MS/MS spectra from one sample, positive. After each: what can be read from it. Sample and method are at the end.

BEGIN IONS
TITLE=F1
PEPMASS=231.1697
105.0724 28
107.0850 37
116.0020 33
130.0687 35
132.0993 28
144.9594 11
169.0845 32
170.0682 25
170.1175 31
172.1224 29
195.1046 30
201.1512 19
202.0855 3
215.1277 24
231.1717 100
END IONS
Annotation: No confident match or formula. It comes off at 112 s.

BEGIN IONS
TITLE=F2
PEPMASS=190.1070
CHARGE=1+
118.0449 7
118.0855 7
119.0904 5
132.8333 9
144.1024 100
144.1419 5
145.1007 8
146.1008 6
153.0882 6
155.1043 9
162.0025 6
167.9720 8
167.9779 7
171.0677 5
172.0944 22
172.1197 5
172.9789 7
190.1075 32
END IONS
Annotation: Ion formula C8H16NO4+; adduct and structure open. Class: Carboxylic acids and derivatives. Confidence 0.99. It comes off at 129 s.
Peak assignments: 190.1075 = precursor; 144.1024 = C7H14NO2+; 118.0855 = C5H12NO2+

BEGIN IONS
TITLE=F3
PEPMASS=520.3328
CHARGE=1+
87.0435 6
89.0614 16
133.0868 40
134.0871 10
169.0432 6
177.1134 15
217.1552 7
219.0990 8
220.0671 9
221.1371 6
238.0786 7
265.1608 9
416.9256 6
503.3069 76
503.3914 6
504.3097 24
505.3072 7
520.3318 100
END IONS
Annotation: Best structure, with high confidence: undecaethylene glycol, OCCOCCOCCOCCOCCOCCOCCOCCOCCOCCOCCO (C22H46O12, [M+NH4]+). Confidence 1.00. It comes off at 171 s.
Possible structures for C22H46O12 [M+NH4]+ (probability): undecaethylene glycol, OCCOCCOCCOCCOCCOCCOCCOCCOCCOCCOCCO: 1.00; none of these: 0.00
Peak assignments: 520.3318 = precursor; 503.3069 = C22H47O12+; 265.1608 = C19H21O+; 221.1371 = C10H21O5+ from *CCOCCOCCOCCOCCO; 177.1134 = C8H17O4+ from *CCOCCOCCOCCO; 133.0868 = C6H13O3+ from *CCOCCOCCO; 87.0435 = C4H7O2+

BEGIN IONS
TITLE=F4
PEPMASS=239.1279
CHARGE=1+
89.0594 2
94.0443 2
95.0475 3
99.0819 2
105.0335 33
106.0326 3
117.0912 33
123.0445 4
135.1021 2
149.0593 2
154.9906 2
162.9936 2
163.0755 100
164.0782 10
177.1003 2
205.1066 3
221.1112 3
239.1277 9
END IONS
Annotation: Ion C13H19O4+, likely [M+H]+ of C13H18O4; structure open. Confidence 0.97. It comes off at 254 s.
Possible structures for C13H18O4 [M+H]+ (probability): 1-(2-hydroxypropoxy)propan-2-yl benzoate, CC(O)COCC(C)OC(=O)c1ccccc1: 0.30; 3-(3-hydroxypropoxy)propyl benzoate, O=C(OCCCOCCCO)c1ccccc1: 0.12; 2-(2-hydroxypropoxy)propyl benzoate, CC(O)COC(C)COC(=O)c1ccccc1: 0.06; 1-(1-hydroxypropan-2-yloxy)propan-2-yl benzoate, CC(CO)OCC(C)OC(=O)c1ccccc1: 0.06; 2-(1-hydroxypropan-2-yloxy)propyl benzoate, CC(CO)OC(C)COC(=O)c1ccccc1: 0.03; none of these: 0.43
Peak assignments: 239.1277 = precursor; 163.0755 = C10H11O2+; 123.0445 = C7H7O2+; 117.0912 = C6H13O2+; 105.0335 = C7H5O+

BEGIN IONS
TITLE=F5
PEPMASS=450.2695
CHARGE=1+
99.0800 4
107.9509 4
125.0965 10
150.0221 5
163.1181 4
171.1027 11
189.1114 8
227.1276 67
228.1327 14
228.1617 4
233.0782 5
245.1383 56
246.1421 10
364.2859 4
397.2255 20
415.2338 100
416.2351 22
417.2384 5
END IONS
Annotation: Ion formula probably C21H40NO9+. It comes off at 268 s.
Peak assignments: 415.2338 = C21H35O8+; 245.1383 = C12H21O5+; 227.1276 = C12H19O4+; 189.1114 = C9H17O4+; 171.1027 = C9H15O3+; 125.0965 = C8H13O+

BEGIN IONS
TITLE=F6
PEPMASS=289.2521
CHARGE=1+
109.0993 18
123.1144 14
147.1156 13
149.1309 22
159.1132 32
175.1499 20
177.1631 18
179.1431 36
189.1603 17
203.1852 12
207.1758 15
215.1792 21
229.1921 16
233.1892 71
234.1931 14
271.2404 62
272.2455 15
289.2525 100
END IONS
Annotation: Ion formula C20H33O+; adduct and structure open. Class: Prenol lipids. Confidence 0.99. It comes off at 380 s.
Peak assignments: 289.2525 = precursor; 271.2404 = C20H31+; 233.1892 = C16H25O+; 215.1792 = C16H23+; 207.1758 = C14H23O+; 179.1431 = C12H19O+; 177.1631 = C13H21+; 149.1309 = C11H17+; 147.1156 = C11H15+

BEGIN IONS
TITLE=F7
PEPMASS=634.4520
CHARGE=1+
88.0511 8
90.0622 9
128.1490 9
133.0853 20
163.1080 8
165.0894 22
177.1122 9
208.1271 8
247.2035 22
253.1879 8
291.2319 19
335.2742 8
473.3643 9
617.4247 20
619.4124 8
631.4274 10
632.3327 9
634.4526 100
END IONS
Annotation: Ion formula C33H64NO10+; adduct and structure open. Confidence 0.91. It comes off at 399 s.
Peak assignments: 634.4526 = precursor; 617.4247 = C33H61O10+; 473.3643 = C30H49O4+; 335.2742 = C25H35+; 291.2319 = C19H31O2+; 247.2035 = C17H27O+; 177.1122 = C8H17O4+; 165.0894 = C10H13O2+; 133.0853 = C6H13O3+

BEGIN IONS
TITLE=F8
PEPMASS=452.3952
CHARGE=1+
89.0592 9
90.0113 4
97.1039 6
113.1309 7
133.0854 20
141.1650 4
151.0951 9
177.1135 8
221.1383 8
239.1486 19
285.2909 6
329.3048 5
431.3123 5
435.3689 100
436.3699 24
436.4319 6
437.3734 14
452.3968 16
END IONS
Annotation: Ion C24H54NO6+, likely [M+NH4]+ of C24H50O6; structure open. Confidence 0.93. It comes off at 459 s.
Possible structures for C24H50O6 [M+NH4]+ (probability): CCCCCCCCCCCCCCOCCOCCOCCOCCOCCO: 0.52; none of these: 0.48
Peak assignments: 452.3968 = precursor; 435.3689 = C24H51O6+; 239.1486 = C10H23O6+; 151.0951 = C6H15O4+; 141.1650 = C10H21+; 113.1309 = C8H17+

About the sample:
Species: Homo sapiens
Instrument: maXis
Time: week 9
Treatment: personal products resumed
Material: skin swab, Foot
Clinical group: healthy
Method: C18 positive ESI, maXis Q-TOF
Title: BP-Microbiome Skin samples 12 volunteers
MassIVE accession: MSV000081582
